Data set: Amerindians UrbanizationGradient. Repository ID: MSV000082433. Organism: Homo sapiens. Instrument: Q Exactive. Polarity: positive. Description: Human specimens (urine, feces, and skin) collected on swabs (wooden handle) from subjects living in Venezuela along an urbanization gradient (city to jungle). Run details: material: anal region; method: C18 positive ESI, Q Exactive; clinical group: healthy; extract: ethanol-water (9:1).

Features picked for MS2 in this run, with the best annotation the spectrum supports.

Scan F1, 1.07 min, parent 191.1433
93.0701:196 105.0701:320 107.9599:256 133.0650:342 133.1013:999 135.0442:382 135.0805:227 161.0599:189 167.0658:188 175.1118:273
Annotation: Ion formula C13H19O+; adduct and structure open. Estimated probability 0.97.
Peak assignments: 93.0701 C7H9+ loss of C6H10O; 105.0701 C8H9+ loss of C5H10O; 133.0650 C9H9O+ loss of C4H10; 175.1118 C12H15O+ loss of CH4

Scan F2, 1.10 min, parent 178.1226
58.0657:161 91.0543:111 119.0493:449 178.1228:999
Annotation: Ion formula C11H16NO+; adduct and structure open. Estimated probability 1.00.
Peak assignments: 58.0657 C3H8N+; 91.0543 C7H7+ loss of C4H9NO; 119.0493 C8H7O+ loss of C3H9N; 178.1228 C11H16NO+ (precursor)
Structure candidates for C11H16NO [M]+, most likely first: (3-formylphenyl)methyl-trimethylazanium, C[N+](C)(C)Cc1cccc(C=O)c1 (0.30); (2-formylphenyl)methyl-trimethylazanium, C[N+](C)(C)Cc1ccccc1C=O (0.27); trimethyl(phenacyl)azanium, C[N+](C)(C)CC(=O)c1ccccc1 (0.16); (4-formylphenyl)methyl-trimethylazanium, C[N+](C)(C)Cc1ccc(C=O)cc1 (0.04); something else (0.23)

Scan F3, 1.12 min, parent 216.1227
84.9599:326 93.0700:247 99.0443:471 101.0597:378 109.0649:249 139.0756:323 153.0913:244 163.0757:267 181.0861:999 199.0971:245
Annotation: Ion formula C10H18NO4+; adduct and structure open. Estimated probability 1.00.
Peak assignments: 93.0700 C7H9+; 99.0443 C5H7O2+; 101.0597 C5H9O2+; 109.0649 C7H9O+; 139.0756 C8H11O2+ loss of C2H7NO2; 153.0913 C9H13O2+ loss of CH5NO2; 163.0757 C10H11O2+ loss of 2 H2O + NH3; 181.0861 C10H13O3+ loss of H2O + NH3; 199.0971 C10H15O4+ loss of NH3
